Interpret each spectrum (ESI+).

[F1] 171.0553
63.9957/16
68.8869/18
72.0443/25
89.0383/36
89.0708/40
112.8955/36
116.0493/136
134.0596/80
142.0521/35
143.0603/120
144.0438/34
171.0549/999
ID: Likely formula C10H6N2O ([M+H]+, ion C10H7N2O+). (p = 0.91). RT = 1.5 min.
Peak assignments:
  171.0549 C10H7N2O+ precursor
  144.0438 C9H6NO+ (HCN lost)
  143.0603 C9H7N2+ (CO lost)
  142.0521 C9H6N2+•
  116.0493 C8H6N+ (C2HNO lost)
  89.0383 C7H5+ (C3H2N2O lost)

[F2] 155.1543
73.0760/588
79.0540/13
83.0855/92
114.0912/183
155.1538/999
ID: The ion is C9H19N2+. Likely class: Organonitrogen compounds. (p = 0.99). RT = 1.7 min.
Peak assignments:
  155.1538 C9H19N2+ precursor
  83.0855 C6H11+ (C3H8N2 lost)
  73.0760 C3H9N2+ (C6H10 lost)
Ranked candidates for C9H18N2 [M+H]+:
  N'-cyclohexyl-N,N-dimethylmethanimidamide, CN(C)C=NC1CCCCC1 0.14
  N'-cyclohexylpropanimidamide, CCC(N)=NC1CCCCC1 0.11
  N-cyclohexyl-N-methylethanimidamide, CC(=N)N(C)C1CCCCC1 0.03
  something else 0.72

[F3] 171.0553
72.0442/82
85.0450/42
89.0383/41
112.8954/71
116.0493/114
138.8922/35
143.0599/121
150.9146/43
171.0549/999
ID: The ion is C10H7N2O+. (p = 1.00). RT = 2.2 min.
Peak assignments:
  171.0549 C10H7N2O+ precursor
  143.0599 C9H7N2+ (CO lost)
  116.0493 C8H6N+ (C2HNO lost)
  89.0383 C7H5+ (C3H2N2O lost)

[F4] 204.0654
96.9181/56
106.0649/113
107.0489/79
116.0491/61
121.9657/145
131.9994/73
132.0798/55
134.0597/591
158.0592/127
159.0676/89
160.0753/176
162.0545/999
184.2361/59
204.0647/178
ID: The ion is C11H10NO3+. (p = 1.00). RT = 2.4 min.
Peak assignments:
  204.0647 C11H10NO3+ precursor
  162.0545 C9H8NO2+ (C2H2O lost)
  160.0753 C10H10NO+ (CO2 lost)
  158.0592 C10H8NO+ (CH2O2 lost)
  134.0597 C8H8NO+ (C3H2O2 lost)
  116.0491 C8H6N+ (C3H4O3 lost)
  107.0489 C7H7O+ (C4H3NO2 lost)
  106.0649 C7H8N+ (C4H2O3 lost)

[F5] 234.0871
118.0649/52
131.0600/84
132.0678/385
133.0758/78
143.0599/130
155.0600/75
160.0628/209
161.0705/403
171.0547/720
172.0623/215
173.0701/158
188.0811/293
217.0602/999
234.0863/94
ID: Likely formula C11H11N3O3 ([M+H]+, ion C11H12N3O3+). (p = 0.99). RT = 2.5 min.
Peak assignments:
  234.0863 C11H12N3O3+ precursor
  217.0602 C11H9N2O3+ (NH3 lost)
  188.0811 C10H10N3O+ (CH2O2 lost)
  173.0701 C10H9N2O+ (CH3NO2 lost)
  172.0623 C10H8N2O+•
  171.0547 C10H7N2O+ (CH5NO2 lost)
  161.0705 C9H9N2O+ (C2H3NO2 lost)
  160.0628 C9H8N2O+•
  155.0600 C10H7N2+ (CH5NO3 lost)
  143.0599 C9H7N2+ (C2H5NO3 lost)
  133.0758 C8H9N2+ (C3H3NO3 lost)
  132.0678 C8H8N2+•
  131.0600 C8H7N2+ (C3H5NO3 lost)
  118.0649 C8H8N+ (C3H4N2O3 lost)
Ranked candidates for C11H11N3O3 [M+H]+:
  2-amino-3-(6-imino-7-oxo-1H-indol-3-yl)propanoic acid, N=C1C=Cc2c(CC(N)C(=O)O)c[nH]c2C1=O 0.13
  something else 0.87

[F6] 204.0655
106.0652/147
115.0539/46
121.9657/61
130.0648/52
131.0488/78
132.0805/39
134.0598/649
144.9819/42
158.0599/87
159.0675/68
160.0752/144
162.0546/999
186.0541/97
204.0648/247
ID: The ion is C11H10NO3+. (p = 1.00). RT = 3.0 min.
Peak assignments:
  204.0648 C11H10NO3+ precursor
  186.0541 C11H8NO2+ (H2O lost)
  162.0546 C9H8NO2+ (C2H2O lost)
  160.0752 C10H10NO+ (CO2 lost)
  158.0599 C10H8NO+ (CH2O2 lost)
  134.0598 C8H8NO+ (C3H2O2 lost)
  131.0488 C9H7O+ (C2H3NO2 lost)
  130.0648 C9H8N+ (C2H2O3 lost)
  115.0539 C9H7+ (C2H3NO3 lost)
  106.0652 C7H8N+ (C4H2O3 lost)

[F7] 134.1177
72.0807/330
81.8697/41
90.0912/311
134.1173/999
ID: Likely formula C6H15NO2 ([M+H]+, ion C6H16NO2+). (p = 0.91). RT = 4.0 min.
Peak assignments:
  134.1173 C6H16NO2+ precursor
  90.0912 C4H12NO+ (C2H4O lost)
  72.0807 C4H10N+ (C2H6O2 lost)
Ranked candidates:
  bis(2-hydroxyethyl)-dimethylazanium, C[N+](C)(CCO)CCO as [M]+ 0.14
  3-[1-hydroxyethyl(methyl)amino]propan-1-ol, CC(O)N(C)CCCO as [M+H]+ 0.03
  1-[2-(dimethylamino)ethoxy]ethanol, CC(O)OCCN(C)C as [M+H]+ 0.03
  something else 0.80

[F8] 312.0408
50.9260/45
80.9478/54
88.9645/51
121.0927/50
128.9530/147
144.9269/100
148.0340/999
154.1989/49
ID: Unassigned. RT = 5.9 min

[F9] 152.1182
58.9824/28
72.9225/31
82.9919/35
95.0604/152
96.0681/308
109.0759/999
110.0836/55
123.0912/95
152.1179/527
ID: The ion is C8H14N3+. (p = 0.99). RT = 6.1 min.
Peak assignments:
  152.1179 C8H14N3+ precursor
  123.0912 C7H11N2+ (CH3N lost)
  109.0759 C6H9N2+ (C2H5N lost)
  95.0604 C5H7N2+ (C3H7N lost)

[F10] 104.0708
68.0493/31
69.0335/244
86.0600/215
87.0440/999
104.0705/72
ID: The ion is C4H10NO2+. (p = 1.00). RT = 6.3 min.
Peak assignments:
  104.0705 C4H10NO2+ precursor
  87.0440 C4H7O2+ (NH3 lost)
  86.0600 C4H8NO+ (H2O lost)
  69.0335 C4H5O+ (H2O + NH3 lost)

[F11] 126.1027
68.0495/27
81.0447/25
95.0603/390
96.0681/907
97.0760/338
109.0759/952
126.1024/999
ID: Level 2: 3-methylhistamine | C6H11N3 | [M+H]+ | Cn1cncc1CCN. (Azoles). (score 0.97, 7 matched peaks). RT = 6.4 min.
Peak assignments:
  126.1024 C6H12N3+ precursor
  109.0759 C6H9N2+ (NH3 lost)
  97.0760 C5H9N2+ (CH3N lost)
  95.0603 C5H7N2+ (CH5N lost)
  81.0447 C4H5N2+ (C2H7N lost)
  68.0495 C4H6N+ (C2H6N2 lost)

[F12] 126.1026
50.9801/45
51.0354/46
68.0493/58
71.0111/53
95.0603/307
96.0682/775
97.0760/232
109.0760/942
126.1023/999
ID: Putatively 3-methylhistamine (C6H11N3, [M+H]+): Cn1cncc1CCN. Belongs to Organoheterocyclic compounds / Azoles. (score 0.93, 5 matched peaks). RT = 7.5 min.
Peak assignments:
  126.1023 C6H12N3+ precursor
  109.0760 C6H9N2+ (NH3 lost)
  97.0760 C5H9N2+ (CH3N lost)
  95.0603 C5H7N2+ (CH5N lost)
  68.0493 C4H6N+ (C2H6N2 lost)

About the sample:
Mass spectrometer: Thermo Fusion
Sample metadata: method: positive ion mode; run type: standard; material: metabolite standards
Study: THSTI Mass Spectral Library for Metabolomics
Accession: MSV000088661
